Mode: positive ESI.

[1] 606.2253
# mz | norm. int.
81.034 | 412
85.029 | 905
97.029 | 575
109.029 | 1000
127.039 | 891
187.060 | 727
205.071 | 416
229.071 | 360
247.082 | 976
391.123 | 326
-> Ion C22H40NO18+, likely [M+NH4]+ of C22H36O18; structure open. Likely class: Organooxygen compounds. Observed at 1.8 min.
Peak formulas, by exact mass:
- 247.082 C10H15O7+
- 229.071 C10H13O6+
- 205.071 C8H13O6+
- 187.060 C8H11O5+
- 127.039 C6H7O3+
- 109.029 C6H5O2+
- 97.029 C5H5O2+
- 85.029 C4H5O2+
- 81.034 C5H5O+

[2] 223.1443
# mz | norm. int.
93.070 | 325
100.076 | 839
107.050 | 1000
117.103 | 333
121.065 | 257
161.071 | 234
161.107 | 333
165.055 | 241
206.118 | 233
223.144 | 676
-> Composition C12H19N2O2+; not identified further. Observed at 1.9 min.
Peak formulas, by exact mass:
- 223.144 C12H19N2O2+ precursor
- 206.118 C12H16NO2+ (NH3 lost)
- 161.107 C10H13N2+ (C2H6O2 lost)
- 161.071 C9H9N2O+ (C3H10O lost)
- 121.065 C8H9O+
- 117.103 C5H13N2O+
- 107.050 C7H7O+
- 100.076 C5H10NO+
- 93.070 C7H9+

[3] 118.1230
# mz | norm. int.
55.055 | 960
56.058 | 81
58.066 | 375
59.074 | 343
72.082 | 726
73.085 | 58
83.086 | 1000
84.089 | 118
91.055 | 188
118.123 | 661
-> Ion C6H16NO+, likely [M+H]+ of C6H15NO; structure open. Observed at 1.8 min.
Chance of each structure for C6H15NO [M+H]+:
- 6-Amino-1-hexanol, NCCCCCCO 10%
- something else 90%
Peak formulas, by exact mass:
- 118.123 C6H16NO+ precursor
- 83.086 C6H11+ (H2O + NH3 lost)
- 72.082 C4H10N+ (C2H6O lost)
- 58.066 C3H8N+ (C3H8O lost)
- 55.055 C4H7+ (C2H9NO lost)

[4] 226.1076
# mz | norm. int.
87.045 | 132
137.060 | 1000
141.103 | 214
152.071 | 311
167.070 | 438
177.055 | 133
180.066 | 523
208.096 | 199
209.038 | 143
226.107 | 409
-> Ion C11H16NO4+, likely [M+H]+ of C11H15NO4; structure open. Observed at 1.8 min.
Peak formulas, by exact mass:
- 226.107 C11H16NO4+ precursor
- 180.066 C9H10NO3+ (C2H6O lost)
- 177.055 C10H9O3+ (CH7NO lost)
- 167.070 C9H11O3+ (C2H5NO lost)
- 152.071 C8H10NO2+ (C3H6O2 lost)
- 137.060 C8H9O2+ (C3H7NO2 lost)
- 87.045 C4H7O2+

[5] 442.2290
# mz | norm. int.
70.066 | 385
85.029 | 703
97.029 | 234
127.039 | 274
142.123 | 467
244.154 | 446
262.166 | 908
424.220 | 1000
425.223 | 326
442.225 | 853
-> Not annotated. Observed at 1.8 min.

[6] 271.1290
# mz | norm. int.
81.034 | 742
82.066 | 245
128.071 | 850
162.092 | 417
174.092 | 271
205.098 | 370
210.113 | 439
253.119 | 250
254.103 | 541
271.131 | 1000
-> Composition C12H19N2O5+; not identified further. Observed at 1.9 min.
Peak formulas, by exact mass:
- 271.131 C12H19N2O5+ precursor
- 254.103 C12H16NO5+ (NH3 lost)
- 253.119 C12H17N2O4+ (H2O lost)
- 210.113 C11H16NO3+ (CH3NO2 lost)
- 205.098 C11H13N2O2+ (CH6O3 lost)
- 174.092 C11H12NO+ (CH7NO4 lost)
- 162.092 C10H12NO+
- 128.071 C6H10NO2+
- 82.066 C5H8N+
- 81.034 C5H5O+

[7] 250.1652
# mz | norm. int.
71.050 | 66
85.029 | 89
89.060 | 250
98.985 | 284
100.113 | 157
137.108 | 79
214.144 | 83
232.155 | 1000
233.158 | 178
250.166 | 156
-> Ion C11H24NO5+, likely [M+H]+ of C11H23NO5; structure open. Likely class: Organooxygen compounds. Observed at 1.7 min.
Peak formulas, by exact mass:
- 250.166 C11H24NO5+ precursor
- 232.155 C11H22NO4+ (H2O lost)
- 214.144 C11H20NO3+ (2 H2O lost)
- 100.113 C6H14N+
- 89.060 C4H9O2+
- 85.029 C4H5O2+
- 71.050 C4H7O+

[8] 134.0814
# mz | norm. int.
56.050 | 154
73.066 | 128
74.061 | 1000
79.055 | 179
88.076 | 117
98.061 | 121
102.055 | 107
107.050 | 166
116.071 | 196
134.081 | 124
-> Composition C5H12NO3+; not identified further. Observed at 1.7 min.
Peak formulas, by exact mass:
- 134.081 C5H12NO3+ precursor
- 116.071 C5H10NO2+ (H2O lost)
- 102.055 C4H8NO2+ (CH4O lost)
- 98.061 C5H8NO+ (2 H2O lost)
- 88.076 C4H10NO+ (CH2O2 lost)
- 74.061 C3H8NO+ (C2H4O2 lost)
- 73.066 C4H9O+ (CH3NO2 lost)
- 56.050 C3H6N+ (C2H6O3 lost)

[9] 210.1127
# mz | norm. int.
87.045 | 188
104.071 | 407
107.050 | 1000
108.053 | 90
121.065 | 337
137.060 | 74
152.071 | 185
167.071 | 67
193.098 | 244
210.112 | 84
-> Composition C11H16NO3+; not identified further. Observed at 1.7 min.
Peak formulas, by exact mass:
- 210.112 C11H16NO3+ precursor
- 167.071 C9H11O3+ (C2H5N lost)
- 152.071 C8H10NO2+ (C3H6O lost)
- 137.060 C8H9O2+ (C3H7NO lost)
- 121.065 C8H9O+ (C3H7NO2 lost)
- 107.050 C7H7O+
- 104.071 C4H10NO2+
- 87.045 C4H7O2+

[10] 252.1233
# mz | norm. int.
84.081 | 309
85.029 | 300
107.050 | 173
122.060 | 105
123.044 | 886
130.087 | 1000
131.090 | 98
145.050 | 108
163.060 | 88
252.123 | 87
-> Ion C13H18NO4+, likely [M+H]+ of C13H17NO4; structure open. Observed at 1.8 min.
Peak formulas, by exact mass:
- 252.123 C13H18NO4+ precursor
- 145.050 C6H9O4+
- 130.087 C6H12NO2+
- 123.044 C7H7O2+
- 122.060 C7H8NO+
- 107.050 C7H7O+
- 85.029 C4H5O2+
- 84.081 C5H10N+

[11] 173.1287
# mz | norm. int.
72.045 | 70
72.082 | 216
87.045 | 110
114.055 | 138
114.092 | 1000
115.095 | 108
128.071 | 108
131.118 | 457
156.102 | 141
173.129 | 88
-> Composition C8H17N2O2+; not identified further. Observed at 1.8 min.
Peak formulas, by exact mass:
- 173.129 C8H17N2O2+ precursor
- 156.102 C8H14NO2+ (NH3 lost)
- 131.118 C6H15N2O+ (C2H2O lost)
- 128.071 C6H10NO2+ (C2H7N lost)
- 114.092 C6H12NO+ (C2H5NO lost)
- 114.055 C5H8NO2+ (C3H9N lost)
- 87.045 C4H7O2+ (C4H10N2 lost)
- 72.082 C4H10N+
- 72.045 C3H6NO+

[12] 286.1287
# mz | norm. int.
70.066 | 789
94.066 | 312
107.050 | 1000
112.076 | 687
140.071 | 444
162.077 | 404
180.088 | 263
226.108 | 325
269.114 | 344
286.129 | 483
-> Ion C13H20NO6+, likely [M+H]+ of C13H19NO6; structure open. Observed at 1.7 min.
Peak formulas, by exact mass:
- 286.129 C13H20NO6+ precursor
- 226.108 C11H16NO4+ (C2H4O2 lost)
- 180.088 C6H14NO5+
- 162.077 C6H12NO4+
- 140.071 C7H10NO2+
- 112.076 C6H10NO+
- 107.050 C7H7O+
- 94.066 C6H8N+
- 70.066 C4H8N+

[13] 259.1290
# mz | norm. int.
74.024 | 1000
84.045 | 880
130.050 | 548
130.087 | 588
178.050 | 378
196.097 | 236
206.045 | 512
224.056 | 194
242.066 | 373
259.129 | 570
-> Ion C11H19N2O5+, likely [M+H]+ of C11H18N2O5; structure open. Likely class: Carboxylic acids and derivatives. Observed at 1.9 min.
Peak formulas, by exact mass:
- 259.129 C11H19N2O5+ precursor
- 196.097 C10H14NO3+ (CH5NO2 lost)
- 178.050 C9H8NO3+ (C2H11NO2 lost)
- 130.087 C6H12NO2+
- 130.050 C5H8NO3+
- 84.045 C4H6NO+
- 74.024 C2H4NO2+

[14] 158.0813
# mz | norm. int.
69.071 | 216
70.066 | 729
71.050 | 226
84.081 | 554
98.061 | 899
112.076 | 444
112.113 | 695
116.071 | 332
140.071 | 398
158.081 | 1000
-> Composition C7H12NO3+; not identified further. Observed at 1.7 min.
Peak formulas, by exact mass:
- 158.081 C7H12NO3+ precursor
- 140.071 C7H10NO2+ (H2O lost)
- 116.071 C5H10NO2+ (C2H2O lost)
- 112.076 C6H10NO+ (CH2O2 lost)
- 98.061 C5H8NO+ (C2H4O2 lost)
- 84.081 C5H10N+ (C2H2O3 lost)
- 71.050 C4H7O+ (C3H5NO2 lost)
- 70.066 C4H8N+ (C3H4O3 lost)
- 69.071 C5H9+ (C2H3NO3 lost)

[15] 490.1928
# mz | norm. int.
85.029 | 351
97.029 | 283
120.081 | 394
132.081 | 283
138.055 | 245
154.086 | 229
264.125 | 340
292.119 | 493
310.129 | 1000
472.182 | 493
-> Ion C21H32NO12+, likely [M+H]+ of C21H31NO12; structure open. Observed at 1.9 min.
Chance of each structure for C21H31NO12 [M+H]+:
- O=C(O)C(Cc1ccccc1)NCC1(O)OCC(O)C(OC2OC(CO)C(O)C(O)C2O)C1O 19%
- O=C(O)C(Cc1ccccc1)NCC1(O)OC(CO)C(OC2OC(CO)C(O)C(O)C2O)C1O (in silico) 5%
- something else 76%
Peak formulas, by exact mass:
- 310.129 C15H20NO6+
- 292.119 C15H18NO5+
- 264.125 C14H18NO4+
- 154.086 C8H12NO2+
- 138.055 C7H8NO2+
- 132.081 C9H10N+
- 120.081 C8H10N+
- 97.029 C5H5O2+
- 85.029 C4H5O2+

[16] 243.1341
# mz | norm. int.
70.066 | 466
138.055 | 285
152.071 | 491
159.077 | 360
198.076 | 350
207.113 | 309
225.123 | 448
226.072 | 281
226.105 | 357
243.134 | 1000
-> Composition C11H19N2O4+; not identified further. Observed at 1.8 min.
Peak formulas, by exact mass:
- 243.134 C11H19N2O4+ precursor
- 207.113 C11H15N2O2+ (2 H2O lost)
- 198.076 C9H12NO4+ (C2H7N lost)
- 159.077 C6H11N2O3+ (C5H8O lost)
- 152.071 C8H10NO2+ (C3H9NO2 lost)
- 138.055 C7H8NO2+
- 70.066 C4H8N+

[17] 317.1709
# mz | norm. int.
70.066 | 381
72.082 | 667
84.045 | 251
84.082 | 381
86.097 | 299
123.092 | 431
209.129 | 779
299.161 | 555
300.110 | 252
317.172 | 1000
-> Ion C14H25N2O6+, likely [M+H]+ of C14H24N2O6; structure open. Observed at 1.7 min.
Peak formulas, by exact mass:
- 317.172 C14H25N2O6+ precursor
- 299.161 C14H23N2O5+ (H2O lost)
- 209.129 C11H17N2O2+
- 123.092 C7H11N2+
- 86.097 C5H12N+
- 84.082 C5H10N+
- 84.045 C4H6NO+
- 72.082 C4H10N+
- 70.066 C4H8N+

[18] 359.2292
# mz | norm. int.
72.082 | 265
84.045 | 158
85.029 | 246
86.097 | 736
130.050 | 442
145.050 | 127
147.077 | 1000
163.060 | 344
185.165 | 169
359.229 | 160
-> Ion C16H31N4O5+, likely [M+H]+ of C16H30N4O5; structure open. Likely class: Polypeptides. Observed at 1.8 min.
Chance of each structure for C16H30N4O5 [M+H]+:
- Val-Leu-Gln, CC(C)CC(NC(=O)C(N)C(C)C)C(=O)NC(CCC(N)=O)C(=O)O 8%
- Val-Ile-Gln, CCC(C)C(NC(=O)C(N)C(C)C)C(=O)NC(CCC(N)=O)C(=O)O 5%
- Leu-Val-Gln, CC(C)CC(N)C(=O)NC(C(=O)NC(CCC(N)=O)C(=O)O)C(C)C 3%
- something else 84%
Peak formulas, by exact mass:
- 359.229 C16H31N4O5+ precursor
- 185.165 C10H21N2O+
- 163.060 C6H11O5+
- 147.077 C5H11N2O3+
- 145.050 C6H9O4+
- 130.050 C5H8NO3+
- 86.097 C5H12N+
- 85.029 C4H5O2+
- 84.045 C4H6NO+
- 72.082 C4H10N+

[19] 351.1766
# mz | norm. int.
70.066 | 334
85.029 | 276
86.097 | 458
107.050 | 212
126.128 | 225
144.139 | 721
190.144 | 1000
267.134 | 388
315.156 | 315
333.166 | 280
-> Ion C14H27N2O8+, likely [M+H]+ of C14H26N2O8; structure open. Likely class: Carboxylic acids and derivatives. Observed at 1.8 min.
Peak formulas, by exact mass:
- 333.166 C14H25N2O7+ (H2O lost)
- 315.156 C14H23N2O6+ (2 H2O lost)
- 267.134 C13H19N2O4+ (CH8O4 lost)
- 190.144 C9H20NO3+
- 144.139 C8H18NO+
- 126.128 C8H16N+
- 107.050 C7H7O+
- 86.097 C5H12N+
- 85.029 C4H5O2+
- 70.066 C4H8N+

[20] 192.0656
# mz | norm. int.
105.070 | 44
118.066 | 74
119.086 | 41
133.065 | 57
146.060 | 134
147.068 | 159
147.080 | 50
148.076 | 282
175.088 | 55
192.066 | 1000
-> Composition C10H10NO3+; not identified further. Observed at 1.9 min.
Peak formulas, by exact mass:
- 192.066 C10H10NO3+ precursor
- 148.076 C9H10NO+ (CO2 lost)
- 147.068 C9H9NO+•
- 146.060 C9H8NO+ (CH2O2 lost)
- 133.065 C9H9O+ (CHNO2 lost)
- 118.066 C8H8N+ (C2H2O3 lost)
- 105.070 C8H9+ (C2HNO3 lost)

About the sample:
Organism or sample type: Cyrtopodium glutiniferum
Acquired on: Q Exactive Plus
Preparation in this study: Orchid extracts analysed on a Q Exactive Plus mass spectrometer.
Title: Cyrtopodium glutiniferum Atlantic Forest
